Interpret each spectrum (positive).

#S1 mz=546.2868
70.0654 = 17 C4H8N+; 72.0810 = 15 C4H10N+; 84.0445 = 21 C4H6NO+; 86.0965 = 76 C5H12N+; 87.0552 = 7 C3H7N2O+; 90.0550 = 24 C3H8NO2+; 101.0710 = 51 C4H9N2O+; 102.0547 = 4 C4H8NO2+; 116.0705 = 3; 129.1016 = 4; 140.0708 = 5 C7H10NO2+; 141.1018 = 11 C7H13N2O+; 143.1174 = 11 C7H15N2O+; 149.8148 = 3; 155.1176 = 14 C8H15N2O+; 167.0806 = 4; 173.0914 = 4 C7H13N2O3+; 173.1281 = 4; 183.1129 = 17 C9H15N2O2+; 184.1084 = 4; 185.0922 = 22 C8H13N2O3+; 187.1077 = 4; 200.1391 = 100 C9H18N3O2+; 201.1413 = 4; 212.1032 = 11 C9H14N3O3+; 213.0866 = 12 C9H13N2O4+; 228.1339 = 31 C10H18N3O3+; 230.1135 = 12; 242.1497 = 5 C11H20N3O3+; 283.1399 = 5; 284.1231 = 6 C12H18N3O5+; 301.1494 = 28; 302.1313 = 5 C7H20N5O8+; 319.1602 = 16 C12H23N4O6+; 356.1929 = 20; 457.2429 = 5
Best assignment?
C22H40N7O9+; most likely C22H39N7O9 as [M+H]+. No structure assigned. Eluted at 37 s.

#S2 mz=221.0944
56.0499 = 11 C3H6N+ loss of C5H11NO3S; 58.0656 = 42 C3H8N+ loss of C5H9NO3S; 60.0448 = 6 C2H6NO+ loss of C6H11NO2S; 61.0110 = 11 C2H5S+ loss of C6H12N2O3; 69.0702 = 8 C5H9+ loss of C3H8N2O3S; 70.0654 = 22 C4H8N+ loss of C4H9NO3S; 72.0810 = 36 C4H10N+ loss of C4H7NO3S; 73.0841 = 9; 74.0603 = 16 C3H8NO+ loss of C5H9NO2S; 84.0444 = 11 C4H6NO+ loss of C4H11NO2S; 84.0808 = 16 C5H10N+ loss of C3H7NO3S; 86.0965 = 44 C5H12N+ loss of C3H5NO3S; 88.0393 = 18 C3H6NO2+ loss of C5H11NOS; 90.9766 = 8; 91.0543 = 14 C7H7+ loss of CH10N2O3S; 104.0528 = 34 C4H10NS+ loss of C4H7NO3; 110.0712 = 20; 119.0491 = 47 C8H7O+ loss of H10N2O2S; 127.0865 = 17 C6H11N2O+ loss of C2H6O2S; 128.0704 = 65 C6H10NO2+ loss of C2H7NOS; 129.1021 = 17 C6H13N2O+ loss of C2H4O2S; 133.0317 = 48 C5H9O2S+ loss of C3H8N2O; 135.0441 = 11; 136.0754 = 20 C8H10NO+ loss of H7NO2S; 150.0583 = 100 C5H12NO2S+ loss of C3H5NO; 156.0760 = 9; 158.0600 = 7; 162.0563 = 9; 163.0389 = 17; 173.0916 = 9 C7H13N2O3+ loss of CH4S; 173.1281 = 8 C8H17N2O2+ loss of OS; 175.0867 = 19; 176.0738 = 49 C7H14NO2S+ loss of CH3NO; 178.1225 = 50; 203.0813 = 7; 221.0928 = 11 precursor
What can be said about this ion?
C8H17N2O3S+; most likely C8H16N2O3S as [M+H]+. No structure assigned. Eluted at 28 s.
Chance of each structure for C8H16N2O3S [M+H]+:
Alanyl-methionine, CSCCC(NC(=O)C(C)N)C(=O)O (19%)
not listed (81%)

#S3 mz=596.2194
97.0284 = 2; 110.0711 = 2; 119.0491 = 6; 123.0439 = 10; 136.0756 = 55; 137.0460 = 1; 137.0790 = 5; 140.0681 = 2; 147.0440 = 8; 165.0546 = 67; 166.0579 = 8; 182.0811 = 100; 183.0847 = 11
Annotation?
Not annotated. Eluted at 22 s.

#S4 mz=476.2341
60.0448 = 10 C2H6NO+; 70.0655 = 10 C4H8N+; 72.0812 = 28 C4H10N+; 74.0603 = 22 C3H8NO+; 84.0446 = 29 C4H6NO+; 86.0965 = 100 C5H12N+; 99.0557 = 7 C4H7N2O+; 101.0710 = 23 C4H9N2O+; 102.0548 = 40 C4H8NO2+; 117.0659 = 8 C4H9N2O2+; 118.0864 = 11 C5H12NO2+; 132.1018 = 64 C6H14NO2+; 145.0610 = 39 C5H9N2O3+; 155.0814 = 29 C7H11N2O2+; 173.0923 = 66 C7H13N2O3+; 173.1292 = 7 C8H17N2O2+; 181.0616 = 6 C8H9N2O3+; 183.1126 = 6 C9H15N2O2+; 187.0712 = 7 C7H11N2O4+; 197.1291 = 9 C10H17N2O2+; 198.0864 = 6 C8H12N3O3+; 201.0863 = 64 C8H13N2O4+; 201.1220 = 20; 216.0982 = 6 C8H14N3O4+; 217.0817 = 6 C8H13N2O5+; 219.1342 = 10 C9H19N2O4+; 229.1185 = 21 C10H17N2O4+; 243.1340 = 22 C11H19N2O4+; 256.0928 = 8 C10H14N3O5+; 258.1092 = 17 C10H16N3O5+; 258.1444 = 23 C11H20N3O4+; 274.1040 = 8 C10H16N3O6+; 276.1546 = 20 C11H22N3O5+; 345.1408 = 20 C13H21N4O7+ loss of C6H13NO2; 432.4553 = 6; 458.2242 = 9 C19H32N5O8+ loss of H2O
Identity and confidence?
C19H34N5O9+; most likely C19H33N5O9 as [M+H]+. No structure assigned. Eluted at 65 s.

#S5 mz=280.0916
70.0654 = 2; 72.0810 = 2; 81.0336 = 2; 84.0808 = 8 C5H10N+ loss of C3H10NaO6P; 86.0965 = 17 C5H12N+ loss of C3H8NaO6P; 87.0997 = 1; 104.1069 = 76 C5H14NO+ choline; 105.1102 = 5; 110.0712 = 1; 128.0705 = 5 C6H10NO2+ loss of C2H10NaO4P; 129.1021 = 1; 130.0861 = 4; 144.0476 = 2; 147.1128 = 1; 151.1228 = 1; 158.0634 = 2; 176.9922 = 1; 221.0185 = 100 C5H11NaO6P+ (*CCOP(=O)([O-])OCC(O)CO); 222.0219 = 6; 225.1232 = 2; 235.1802 = 2; 280.0913 = 38 precursor
What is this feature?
[M+Na]+ of C8H20NO6P: Glycero-3-phosphocholine, C[N+](C)(C)CCOP(=O)([O-])OCC(O)CO. Eluted at 16 s.
Chance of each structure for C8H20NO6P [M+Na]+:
Glycero-3-phosphocholine, C[N+](C)(C)CCOP(=O)([O-])OCC(O)CO (96%)
not listed (4%)

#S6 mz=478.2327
56.0500 = 19 C3H6N+; 70.0654 = 39 C4H8N+; 72.0811 = 29 C4H10N+; 74.0604 = 13 C3H8NO+; 84.0444 = 16 C4H6NO+; 86.0965 = 100 C5H12N+; 87.0554 = 10 C3H7N2O+; 101.0710 = 10 C4H9N2O+; 104.0529 = 63 C4H10NS+; 110.0712 = 13 C5H8N3+; 120.0807 = 13 C8H10N+; 129.1020 = 6 C6H13N2O+; 130.0496 = 23 C5H8NO3+; 136.0758 = 5 C8H10NO+; 140.0701 = 6 C7H10NO2+; 143.0815 = 32 C6H11N2O2+; 147.0764 = 54 C5H11N2O3+; 153.0659 = 5 C7H9N2O2+; 159.0917 = 4 C10H11N2+; 168.0663 = 6 C8H10NO3+; 170.0926 = 35 C7H12N3O2+; 173.1285 = 5 C8H17N2O2+; 185.0923 = 4; 191.0849 = 23; 201.1236 = 12 C9H17N2O3+; 203.1024 = 26 C8H15N2O4+; 213.0872 = 4 C9H13N2O4+; 215.1388 = 9 C10H19N2O3+; 218.0960 = 23; 219.0797 = 21; 231.0979 = 31 C9H15N2O5+; 233.1499 = 4; 246.0899 = 26; 249.1262 = 23; 260.1608 = 25 C11H22N3O4+; 359.1750 = 12 C15H27N4O4S+ loss of C4H9NO3
Which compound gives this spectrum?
C19H36N5O7S+; most likely C19H35N5O7S as [M+H]+. No structure assigned. Eluted at 101 s.

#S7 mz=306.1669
60.0448 = 49 C2H6NO+; 70.0654 = 13 C4H8N+; 72.0810 = 11 C4H10N+; 74.0602 = 8 C3H8NO+; 84.0444 = 17 C4H6NO+; 84.0808 = 10 C5H10N+; 86.0965 = 95 C5H12N+; 87.0996 = 15; 97.0282 = 10 C5H5O2+; 101.0714 = 11 C4H9N2O+; 102.0549 = 47 C4H8NO2+; 110.0713 = 13 C5H8N3+ loss of C7H16O6; 127.0501 = 9 C5H7N2O2+ loss of C7H17NO4; 129.0658 = 41 C5H9N2O2+ loss of C7H15NO4; 130.0494 = 12 C5H8NO3+ loss of C7H16N2O3; 130.0647 = 29 C9H8N+ loss of C3H16N2O6; 132.0809 = 23 C9H10N+ loss of C3H14N2O6; 132.1017 = 63 C6H14NO2+ loss of C6H10N2O4; 133.1048 = 7; 144.0807 = 10 C10H10N+ loss of C2H14N2O6; 147.0763 = 98 C5H11N2O3+ loss of C7H13NO3; 157.0604 = 6 C6H9N2O3+ loss of C6H15NO3; 159.0917 = 100 C10H11N2+ loss of C2H13NO6; 160.0950 = 10; 170.0601 = 19; 173.1285 = 14 C8H17N2O2+ loss of C4H7NO4; 175.0713 = 80 C6H11N2O4+ loss of C6H13NO2; 176.0655 = 7 C5H10N3O4+ loss of C7H14O2; 183.1125 = 11 C9H15N2O2+ loss of C3H9NO4; 188.1469 = 7; 201.1231 = 10 C9H17N2O3+ loss of C3H7NO3; 219.1337 = 37 C9H19N2O4+ loss of C3H5NO2; 229.1185 = 7 C10H17N2O4+ loss of C2H7NO2; 270.1444 = 6 C12H20N3O4+ loss of 2 H2O; 288.1570 = 11; 289.1176 = 39
Annotation?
C12H24N3O6+; most likely C12H23N3O6 as [M+H]+. No structure assigned. Eluted at 40 s.
Chance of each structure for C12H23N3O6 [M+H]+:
Ser-Ser-Leu, CC(C)CC(NC(=O)C(CO)NC(=O)C(N)CO)C(=O)O (14%)
Ser-Ser-Ile, CCC(C)C(NC(=O)C(CO)NC(=O)C(N)CO)C(=O)O (7%)
not listed (79%)

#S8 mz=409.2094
56.0501 = 10 C3H6N+; 69.0703 = 4; 70.0655 = 40 C4H8N+; 72.0811 = 35 C4H10N+; 74.0603 = 20 C3H8NO+; 84.0445 = 13 C4H6NO+; 84.0809 = 15 C5H10N+; 86.0966 = 100 C5H12N+; 87.0553 = 4 C3H7N2O+; 88.0395 = 5 C3H6NO2+; 102.0550 = 4; 104.0531 = 24; 110.0713 = 13 C5H8N3+; 120.0808 = 17 C8H10N+; 129.1020 = 20 C6H13N2O+; 130.0502 = 5 C5H8NO3+; 136.0758 = 60 C8H10NO+; 143.1176 = 9 C7H15N2O+; 147.0765 = 9 C5H11N2O3+; 150.0581 = 4; 165.0546 = 3; 166.0857 = 4 C9H12NO2+; 171.1124 = 18 C8H15N2O2+; 181.0969 = 3; 182.0816 = 31 C9H12NO3+; 188.0737 = 13; 193.0970 = 10 C10H13N2O2+; 215.1386 = 4 C10H19N2O3+ loss of C9H10N2O3; 217.0840 = 4; 228.1346 = 5 C10H18N3O3+ loss of C9H11NO3; 233.0957 = 21 C17H13O+ loss of C2H16N4O5; 239.1035 = 18 C11H15N2O4+ loss of C8H14N2O2; 250.1283 = 3; 261.0901 = 24; 296.1226 = 10 C13H18N3O5+ loss of C6H11NO; 409.2042 = 26 precursor
Which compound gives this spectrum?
C19H29N4O6+; most likely C19H28N4O6 as [M+H]+. No structure assigned. Eluted at 100 s.
Chance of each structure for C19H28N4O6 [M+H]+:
CCC(C)C(N)C(=O)NCC(=O)NCC(=O)NC(Cc1ccc(O)cc1)C(=O)O (in silico) (12%)
not listed (88%)

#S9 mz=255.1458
57.0340 = 2; 69.0338 = 1 C4H5O+ loss of C7H14N4O2; 70.0654 = 4 C4H8N+ loss of C7H11N3O3; 72.0810 = 4 C4H10N+ loss of C7H9N3O3; 73.0287 = 3; 83.0604 = 2 C4H7N2+ loss of C7H12N2O3; 84.0808 = 10 C5H10N+ loss of C6H9N3O3; 85.0285 = 3 C4H5O2+ loss of C7H14N4O; 86.0965 = 2 C5H12N+ loss of C6H7N3O3; 93.0448 = 1 C5H5N2+ loss of C6H14N2O3; 97.0284 = 2; 110.0712 = 100 C5H8N3+ loss of C6H11NO3; 111.0746 = 7; 115.0389 = 2; 118.0861 = 2; 123.0551 = 6; 124.0392 = 28; 126.0549 = 3; 129.1021 = 1 C6H13N2O+ loss of C5H6N2O2; 130.0862 = 4 C6H12NO2+ loss of C5H7N3O; 133.0496 = 2; 137.0458 = 2; 138.0660 = 5 C6H8N3O+ loss of C5H11NO2; 156.0768 = 24 C6H10N3O2+ loss of C5H9NO; 157.0807 = 2; 164.1182 = 4 C9H14N3+ loss of C2H5NO3; 166.0610 = 2 C7H8N3O2+ loss of C4H11NO; 167.0812 = 3; 168.1128 = 1; 209.1396 = 11 C10H17N4O+ loss of CH2O2; 210.1241 = 9; 210.1431 = 1; 213.0007 = 1; 236.1223 = 2; 237.1350 = 9 C11H17N4O2+ loss of H2O; 255.1454 = 23 precursor
What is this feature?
[M+H]+ of C11H18N4O3. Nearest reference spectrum histidyl-dl-valine, CC(C)C(NC(=O)C(N)Cc1c[nH]cn1)C(=O)O; the fit is partial, so an isomer is as likely. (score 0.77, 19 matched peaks). Eluted at 18 s.

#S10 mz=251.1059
56.0500 = 12 C3H6N+ loss of C6H13NO4S; 60.0447 = 2 C2H6NO+ loss of C7H13NO3S; 69.0701 = 3 C5H9+ loss of C4H10N2O4S; 70.0655 = 6 C4H8N+ loss of C5H11NO4S; 72.0810 = 5 C4H10N+ loss of C5H9NO4S; 74.0603 = 100 C3H8NO+ loss of C6H11NO3S; 75.0636 = 4; 84.0444 = 12 C4H6NO+ loss of C5H13NO3S; 84.0809 = 10 C5H10N+ loss of C4H9NO4S; 86.0965 = 18 C5H12N+ loss of C4H7NO4S; 101.0710 = 4 C4H9N2O+ loss of C5H10O3S; 102.0549 = 4 C4H8NO2+ (*C(=O)C(N)C(C)O); 104.0528 = 17 C4H10NS+ loss of C5H9NO4; 104.1069 = 9; 110.0713 = 7; 117.0546 = 4; 129.1022 = 6 C6H13N2O+ loss of C3H6O3S; 130.0862 = 5 C6H12NO2+ loss of C3H7NO2S; 132.1017 = 2; 133.0316 = 15 C5H9O2S+ (*C(CCSC)C(=O)O); 136.0617 = 60; 147.1127 = 4 C6H15N2O2+ loss of C3H4O2S; 150.0583 = 67 C5H12NO2S+ (*NC(CCSC)C(=O)O); 151.0621 = 4; 156.0768 = 2; 157.0972 = 13 C7H13N2O2+ loss of C2H6O2S; 159.0765 = 3 C6H11N2O3+ loss of C3H8OS; 175.1188 = 2; 190.0531 = 19 C7H12NO3S+ loss of C2H7NO; 201.1239 = 2 C9H17N2O3+ loss of H2OS; 203.1024 = 3 C8H15N2O4+ loss of CH4S; 205.1002 = 6 C8H17N2O2S+ loss of CH2O2; 232.0831 = 3; 233.0960 = 3 C9H17N2O3S+ loss of H2O; 235.1187 = 2; 251.1058 = 19 precursor
Annotation?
Neutral formula C9H18N2O4S ([M+H]+); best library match Thr-Met, SMILES CSCCC(NC(=O)C(N)C(C)O)C(=O)O. No standard was run, so an isomer is possible. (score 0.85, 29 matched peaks). Eluted at 25 s.

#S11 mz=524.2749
70.0653 = 10 C4H8N+; 72.0810 = 8 C4H10N+; 84.0445 = 33 C4H6NO+; 86.0965 = 52 C5H12N+; 101.0709 = 51 C4H9N2O+; 102.0549 = 8 C4H8NO2+; 120.0653 = 11 C4H10NO3+; 120.0803 = 23 C8H10N+; 136.0758 = 100 C8H10NO+; 137.0793 = 8; 152.0676 = 6; 185.0922 = 7 C8H13N2O3+; 213.0875 = 29 C9H13N2O4+; 230.1135 = 51 C9H16N3O4+; 231.0972 = 32 C9H15N2O5+; 248.1232 = 14 C9H18N3O5+; 249.1595 = 46 C14H21N2O2+; 277.1539 = 10 C15H21N2O3+; 292.1273 = 8; 308.1095 = 7 C10H18N3O8+
What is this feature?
C24H38N5O8+; most likely C24H37N5O8 as [M+H]+. No structure assigned. Eluted at 77 s.
Chance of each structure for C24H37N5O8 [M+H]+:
CCC(C)C(N)C(=O)NC(Cc1ccc(O)cc1)C(=O)NC(CCC(N)=O)C(=O)NC(C(=O)O)C(C)O (in silico) (10%)
CC(C)CC(N)C(=O)NC(Cc1ccc(O)cc1)C(=O)NC(CCC(N)=O)C(=O)NC(C(=O)O)C(C)O (in silico) (4%)
not listed (86%)

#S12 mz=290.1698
56.0500 = 2 C3H6N+; 60.0448 = 11 C2H6NO+; 70.0654 = 5 C4H8N+; 72.0811 = 5 C4H10N+; 74.0602 = 12 C3H8NO+; 84.0445 = 2 C4H6NO+; 84.0808 = 6 C5H10N+; 86.0602 = 9; 86.0965 = 100 C5H12N+; 87.0552 = 7 C3H7N2O+; 87.0997 = 8; 96.0443 = 2; 102.0550 = 3 C4H8NO2+ loss of C8H16N2O3; 110.0712 = 5 C5H8N3+ loss of C7H16O5; 113.0709 = 8; 116.0707 = 3 C5H10NO2+ loss of C7H14N2O3; 120.0655 = 16 C4H10NO3+ loss of C8H14N2O2; 120.0797 = 3; 128.1069 = 4 C7H14NO+ loss of C5H10N2O4; 129.1021 = 6; 131.0815 = 12 C5H11N2O2+ loss of C7H13NO3; 132.1018 = 10 C6H14NO2+ loss of C6H10N2O3; 136.0753 = 6 C8H10NO+ loss of C4H14N2O4; 143.1178 = 71 C7H15N2O+ loss of C5H9NO4; 144.1217 = 5; 159.0765 = 12 C6H11N2O3+ loss of C6H13NO2; 171.1128 = 13 C8H15N2O2+ loss of C4H9NO3; 173.1284 = 81 C8H17N2O2+ loss of C4H7NO3; 174.1322 = 8; 177.0867 = 7; 187.0715 = 3; 201.1232 = 19 C9H17N2O3+ loss of C3H7NO2; 215.0475 = 3; 215.1390 = 5 C10H19N2O3+ loss of C2H5NO2; 245.0809 = 3; 272.1596 = 14 C12H22N3O4+ loss of H2O
What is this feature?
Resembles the [M+H]+ spectrum of Ser-Ile (CCC(C)C(NC(=O)C(N)CO)C(=O)O, m/z 219.1339); the precursor differs by +C3H5NO. Ion C12H24N3O5+, neutral C12H23N3O5. The formula is firmer than the structure. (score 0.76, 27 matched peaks). Eluted at 38 s.

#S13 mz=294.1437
56.0500 = 2; 69.0701 = 1; 70.0654 = 7 C4H8N+; 72.0810 = 6 C4H10N+; 74.0602 = 2; 84.0445 = 8 C4H6NO+; 84.0808 = 14 C5H10N+; 86.0965 = 7 C5H12N+; 90.0549 = 1; 101.0709 = 2; 102.0549 = 3; 104.0527 = 1; 110.0714 = 2; 116.0704 = 1; 120.0807 = 100 C8H10N+ loss of C6H10N2O4; 121.0842 = 2; 129.1021 = 5 C6H13N2O+ loss of C8H7NO3; 130.0498 = 12 C5H8NO3+ loss of C9H12N2O; 130.0863 = 2; 136.0756 = 4 C8H10NO+ loss of C6H10N2O3; 147.0762 = 14 C5H11N2O3+ loss of C9H9NO; 147.1128 = 2; 148.0603 = 10 C5H10NO4+ loss of C9H10N2; 156.0769 = 1; 165.0547 = 1; 165.1026 = 1; 182.0808 = 2; 195.0743 = 3; 247.1081 = 2; 277.1179 = 2; 294.1429 = 9 precursor
Which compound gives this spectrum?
Composition C14H20N3O4+; not identified further. Eluted at 31 s.

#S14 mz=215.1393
70.0654 = 100 C4H8N+ pyrrolinium (proline/pyrrolidine immonium); 71.0687 = 5; 72.0810 = 8 C4H10N+ valine immonium; 84.0808 = 2 C5H10N+ loss of C5H9NO3; 84.9597 = 2; 86.0965 = 3 C5H12N+ loss of C5H7NO3; 116.0705 = 15 C5H10NO2+ (*NC(C(=O)O)C(C)C); 117.0741 = 1; 129.1023 = 1 C6H13N2O+ loss of C4H6O2; 169.1334 = 3 C9H17N2O+ loss of CH2O2; 198.1122 = 6; 215.1396 = 27 precursor
Annotation?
Level 2: H-Pro-Val-OH | C10H18N2O3 | [M+H]+ | C(=O)(NC(C(=O)O)C(C)C)C1CCCN1. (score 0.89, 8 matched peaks). Eluted at 24 s.

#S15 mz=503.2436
54.0798 = 5; 70.0654 = 35 C4H8N+; 72.0810 = 39 C4H10N+; 84.0445 = 27 C4H6NO+; 84.0809 = 11 C5H10N+; 86.0965 = 100 C5H12N+; 88.0393 = 14 C3H6NO2+; 101.0708 = 14 C4H9N2O+; 102.0546 = 25 C4H8NO2+; 118.0866 = 6 C5H12NO2+; 129.0659 = 10 C5H9N2O2+; 129.1018 = 11 C6H13N2O+; 133.0606 = 37 C4H9N2O3+; 143.1178 = 72 C7H15N2O+; 147.0761 = 8 C5H11N2O3+; 171.1124 = 39 C8H15N2O2+; 187.0715 = 11 C7H11N2O4+; 187.1078 = 10 C8H15N2O3+; 200.1027 = 33 C8H14N3O3+; 200.1396 = 11 C9H18N3O2+; 201.0864 = 36 C8H13N2O4+; 215.1396 = 8 C10H19N2O3+; 226.0832 = 9; 228.1329 = 7; 244.0926 = 48 C9H14N3O5+; 256.0909 = 9; 303.1650 = 8 C12H23N4O5+; 316.1134 = 29 C12H18N3O7+ loss of C8H17N3O2; 333.1390 = 11 C12H21N4O7+ loss of C8H14N2O2; 387.2710 = 9 C17H35N6O4+ loss of C3O5
Annotation?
C20H35N6O9+; most likely C20H34N6O9 as [M+H]+. No structure assigned. Eluted at 44 s.

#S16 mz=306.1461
55.0547 = 3; 56.0500 = 4; 70.0654 = 10 C4H8N+; 72.0810 = 100 C4H10N+; 73.0842 = 5; 74.0603 = 13 C3H8NO+; 84.0443 = 3; 84.0810 = 3; 86.0964 = 20 C5H12N+; 100.0757 = 18 C5H10NO+; 101.0713 = 3; 101.0787 = 6; 102.0550 = 3; 104.0526 = 26 C4H10NS+; 110.0711 = 7 C5H8N3+ loss of C7H16O4S; 113.0710 = 3; 116.0706 = 6 C5H10NO2+ loss of C7H14N2O2S; 120.0808 = 8 C8H10N+ loss of C4H14N2O4S; 129.1022 = 84 C6H13N2O+ loss of C6H11NO3S; 130.0650 = 2; 130.1050 = 6; 132.1019 = 8 C6H14NO2+ loss of C6H10N2O2S; 133.0318 = 13 C5H9O2S+ loss of C7H15N3O2; 136.0755 = 3; 144.0804 = 3; 145.0972 = 21 C6H13N2O2+ loss of C6H11NO2S; 146.0818 = 11 C6H12NO3+ loss of C6H12N2OS; 146.1007 = 15; 150.0582 = 62 C5H12NO2S+ loss of C7H12N2O2; 157.0971 = 26 C7H13N2O2+ loss of C5H11NO2S; 173.0920 = 11 C7H13N2O3+ loss of C5H11NOS; 174.0956 = 10; 207.0793 = 24 C7H15N2O3S+ loss of C5H9NO; 261.0524 = 4; 277.0268 = 6; 279.0637 = 3
Which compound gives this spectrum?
C12H24N3O4S+; most likely C12H23N3O4S as [M+H]+. No structure assigned. Eluted at 62 s.
Chance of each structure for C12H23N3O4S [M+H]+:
Val-Gly-Met, CSCCC(NC(=O)CNC(=O)C(N)C(C)C)C(=O)O (23%)
Gly-Val-Met, CSCCC(NC(=O)C(NC(=O)CN)C(C)C)C(=O)O (10%)
not listed (67%)

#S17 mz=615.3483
70.0655 = 19 C4H8N+; 72.0811 = 9 C4H10N+; 73.0018 = 2; 84.0444 = 17 C4H6NO+; 86.0965 = 100 C5H12N+; 87.0555 = 3; 87.1001 = 4; 101.0711 = 20 C4H9N2O+; 121.0020 = 2; 129.0651 = 3; 129.1018 = 3; 131.1175 = 4; 133.0616 = 3; 136.0761 = 3; 143.1178 = 3; 155.0817 = 3; 157.1337 = 14 C8H17N2O+; 171.1127 = 53 C8H15N2O2+; 181.0610 = 3; 187.1075 = 17 C8H15N2O3+; 197.1285 = 15 C10H17N2O2+; 211.1072 = 2; 214.1556 = 4; 225.1233 = 3; 226.0814 = 3; 227.0659 = 13 C9H11N2O5+; 242.1496 = 57 C11H20N3O3+; 243.1082 = 37; 243.1544 = 5; 244.0922 = 22 C9H14N3O5+; 261.1201 = 20; 289.9208 = 3; 327.2376 = 16; 355.2336 = 5; 357.1770 = 3; 370.2071 = 4
What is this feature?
C26H47N8O9+; most likely C26H46N8O9 as [M+H]+. No structure assigned. Eluted at 100 s.

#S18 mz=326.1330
60.0448 = 29 C2H6NO+; 70.0655 = 15 C4H8N+; 72.0810 = 8 C4H10N+; 84.0444 = 6 C4H6NO+; 84.0808 = 16 C5H10N+; 85.0283 = 2; 86.0964 = 12 C5H12N+; 97.0281 = 2; 99.0552 = 5 C4H7N2O+; 102.0550 = 4 C4H8NO2+; 110.0713 = 37 C5H8N3+; 116.0705 = 2; 117.0658 = 27 C4H9N2O2+; 119.0494 = 2; 120.0808 = 9 C8H10N+; 123.0439 = 3; 129.1020 = 4; 130.0859 = 4 C6H12NO2+ loss of C8H8N2O4; 136.0756 = 99 C8H10NO+ loss of C6H10N2O5; 137.0790 = 9; 142.0473 = 12; 145.0607 = 27 C5H9N2O3+ loss of C9H11NO3; 147.0432 = 4 C9H7O2+ loss of C5H13N3O4; 156.0766 = 2; 165.0546 = 43 C9H9O3+ loss of C5H11N3O3; 166.0587 = 7; 182.0811 = 100 C9H12NO3+ loss of C5H8N2O3; 183.0841 = 11; 193.0968 = 18 C10H13N2O2+ loss of C4H7NO4; 195.0881 = 7; 201.0177 = 4; 226.0806 = 6; 227.0640 = 4; 239.1022 = 24 C11H15N2O4+ loss of C3H5NO2; 240.1048 = 2; 326.1283 = 8
What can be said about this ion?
C14H20N3O6+; most likely C14H19N3O6 as [M+H]+. No structure assigned. Eluted at 30 s.
Chance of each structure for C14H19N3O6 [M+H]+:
Ser-Gly-Tyr, NC(CO)C(=O)NCC(=O)NC(Cc1ccc(O)cc1)C(=O)O (48%)
Gly-Ser-Tyr, NCC(=O)NC(CO)C(=O)NC(Cc1ccc(O)cc1)C(=O)O (5%)
not listed (47%)

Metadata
Source: Mus musculus
Mass spectrometer: Q Exactive
Method: C18 UHPLC, Q Exactive, positive mode
Strain: C57BL/6N
Material: feces
Data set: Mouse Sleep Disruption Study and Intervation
